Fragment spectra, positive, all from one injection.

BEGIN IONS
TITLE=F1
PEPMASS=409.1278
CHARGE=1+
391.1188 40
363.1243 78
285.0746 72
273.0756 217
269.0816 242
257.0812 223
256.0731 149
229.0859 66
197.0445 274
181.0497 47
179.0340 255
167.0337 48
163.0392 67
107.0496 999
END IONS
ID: Ion formula C23H21O7+; adduct and structure open. Eluted at 289 s.

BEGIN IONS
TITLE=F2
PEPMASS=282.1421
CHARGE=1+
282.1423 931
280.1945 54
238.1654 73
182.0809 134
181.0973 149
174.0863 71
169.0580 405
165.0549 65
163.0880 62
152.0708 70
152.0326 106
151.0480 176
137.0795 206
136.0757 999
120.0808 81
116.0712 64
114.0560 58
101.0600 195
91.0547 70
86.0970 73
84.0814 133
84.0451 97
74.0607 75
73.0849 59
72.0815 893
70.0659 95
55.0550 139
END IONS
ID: C11H21N3NaO4+; most likely C11H21N3O4 as [M+Na]+. No structure assigned. Likely class: Carboxylic acids and derivatives. Another ion of the same compound would help confirm this. Eluted at 34 s.

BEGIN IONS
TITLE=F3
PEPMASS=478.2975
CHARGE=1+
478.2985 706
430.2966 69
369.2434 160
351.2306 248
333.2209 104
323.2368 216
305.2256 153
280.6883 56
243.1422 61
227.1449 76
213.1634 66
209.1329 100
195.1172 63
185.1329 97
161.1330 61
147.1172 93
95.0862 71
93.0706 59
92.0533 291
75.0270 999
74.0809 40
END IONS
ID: Assigned ions: 92.0533 C3H10NS+, 75.0270 C3H7S+. C27H44NO4S+; most likely C27H43NO4S as [M+H]+. No structure assigned. Eluted at 277 s.
Candidates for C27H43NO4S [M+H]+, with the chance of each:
  CSCCNC(=O)CCC(C)C1CCC2C3C(=O)CC4CC(O)CCC4(C)C3CC(=O)C12C (in silico): 0.19
  something else: 0.81

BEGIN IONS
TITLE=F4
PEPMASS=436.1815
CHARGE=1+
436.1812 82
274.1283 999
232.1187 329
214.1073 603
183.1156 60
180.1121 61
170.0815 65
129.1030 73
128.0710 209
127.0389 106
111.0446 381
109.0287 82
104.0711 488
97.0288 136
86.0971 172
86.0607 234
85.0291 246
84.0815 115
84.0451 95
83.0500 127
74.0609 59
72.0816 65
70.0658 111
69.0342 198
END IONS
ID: Best ion formula, uncertain: C18H30NO11+. Eluted at 146 s.

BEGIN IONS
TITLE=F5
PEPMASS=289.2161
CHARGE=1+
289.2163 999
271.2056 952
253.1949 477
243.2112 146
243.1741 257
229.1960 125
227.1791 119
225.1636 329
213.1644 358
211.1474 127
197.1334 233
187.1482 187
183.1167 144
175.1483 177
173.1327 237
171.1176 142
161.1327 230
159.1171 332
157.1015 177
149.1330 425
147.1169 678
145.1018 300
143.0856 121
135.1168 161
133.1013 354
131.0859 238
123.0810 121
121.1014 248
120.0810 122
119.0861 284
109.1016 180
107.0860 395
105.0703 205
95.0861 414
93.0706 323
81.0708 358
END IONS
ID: Main product ions: 271.2056 C19H27O+, 147.1169 C11H15+. Tentative: Dehydroepiandrosterone (C19H28O2, [M+H]+), C1CC2(C)C(=CCC3C4CCC(=O)C4(C)CCC32)CC1O, or a close isomer. Could also be androstanedione (CC12CCC3C(CCC4CC(=O)CCC43C)C1CCC2=O). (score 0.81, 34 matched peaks). Eluted at 216 s.

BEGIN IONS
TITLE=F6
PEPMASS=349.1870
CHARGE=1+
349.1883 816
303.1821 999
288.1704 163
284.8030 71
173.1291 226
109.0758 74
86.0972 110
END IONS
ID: Fragment formulas: 303.1821 C16H23N4O2+, 288.1704 C16H22N3O2+, 173.1291 C8H17N2O2+, 109.0758 C6H9N2+, 86.0972 C5H12N+. Best ion formula, uncertain: C17H25N4O4+. Eluted at 117 s.

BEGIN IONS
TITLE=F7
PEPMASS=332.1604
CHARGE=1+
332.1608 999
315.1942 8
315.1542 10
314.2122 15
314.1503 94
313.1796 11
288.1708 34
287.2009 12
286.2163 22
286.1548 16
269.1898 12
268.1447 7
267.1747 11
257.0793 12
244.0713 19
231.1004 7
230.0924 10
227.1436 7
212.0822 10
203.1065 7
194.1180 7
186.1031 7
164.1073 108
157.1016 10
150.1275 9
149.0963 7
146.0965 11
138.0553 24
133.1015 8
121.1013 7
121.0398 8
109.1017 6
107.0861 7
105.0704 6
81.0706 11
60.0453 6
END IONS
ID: Assigned ions: 314.1503 C17H20N3O3+, 288.1708 C16H22N3O2+, 286.1548 C16H20N3O2+, 244.0713 C12H10N3O3+, 164.1073 C10H14NO+, 138.0553 C7H8NO2+. Best ion formula, uncertain: C17H22N3O4+. Eluted at 208 s.

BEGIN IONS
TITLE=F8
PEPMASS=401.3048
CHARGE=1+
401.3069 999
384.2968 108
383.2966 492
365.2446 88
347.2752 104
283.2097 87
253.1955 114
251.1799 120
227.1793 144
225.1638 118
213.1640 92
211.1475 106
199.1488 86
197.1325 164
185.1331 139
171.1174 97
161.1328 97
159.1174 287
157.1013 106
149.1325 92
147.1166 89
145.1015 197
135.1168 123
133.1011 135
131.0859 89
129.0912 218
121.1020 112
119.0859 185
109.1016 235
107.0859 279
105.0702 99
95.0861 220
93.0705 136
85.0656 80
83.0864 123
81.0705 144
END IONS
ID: Level 3: related to the [M+H]+ ion of Alfaxalone, CC(=O)C1CCC2C3CCC4CC(O)CCC4(C)C3C(=O)CC12C, with +C5H8 (+68.0626 Da). Formula C26H40O3, [M+H]+. The formula is firmer than the structure. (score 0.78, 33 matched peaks). Eluted at 259 s.

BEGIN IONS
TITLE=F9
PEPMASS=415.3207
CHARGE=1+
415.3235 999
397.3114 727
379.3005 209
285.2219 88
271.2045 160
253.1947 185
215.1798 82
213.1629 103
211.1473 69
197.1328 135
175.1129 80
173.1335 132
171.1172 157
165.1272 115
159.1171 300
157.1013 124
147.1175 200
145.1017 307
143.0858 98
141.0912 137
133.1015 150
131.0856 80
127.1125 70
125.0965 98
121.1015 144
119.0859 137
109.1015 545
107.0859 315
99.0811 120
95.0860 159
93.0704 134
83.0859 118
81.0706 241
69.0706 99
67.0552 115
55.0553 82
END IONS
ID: Assigned ions: 397.3114 C27H41O2+, 109.1015 C8H13+, 107.0859 C8H11+. Level 3: related to the [M+H]+ ion of Solasodine, CC1CCC2(NC1)OC1CC3C4CC=C5CC(O)CCC5(C)C4CCC3(C)C1C2C, with +O -HN (+0.9840 Da). So [M+H]+ of C27H42O3. The link is tentative. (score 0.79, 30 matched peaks). Eluted at 217 s.

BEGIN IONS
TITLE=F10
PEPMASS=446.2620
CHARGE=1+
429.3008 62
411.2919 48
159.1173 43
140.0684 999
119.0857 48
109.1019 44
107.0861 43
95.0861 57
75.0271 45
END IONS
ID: Unknown. Eluted at 245 s.

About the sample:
Organism or sample type: Rattus norvegicus
Instrument: Q Exactive
Preparation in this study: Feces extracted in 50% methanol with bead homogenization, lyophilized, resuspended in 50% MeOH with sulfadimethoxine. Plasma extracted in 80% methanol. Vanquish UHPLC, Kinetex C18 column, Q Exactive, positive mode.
Run details: treatment: control diet; strain: Sprague Dawley; method: C18 reverse phase, positive mode, Q Exactive; extract: methanol-water methanol-water (1:1); time: time point 2; latitude and longitude as deposited: 42.06 N, 87.67 W; material: feces
Project: ONR Primary - Stool and Plasma
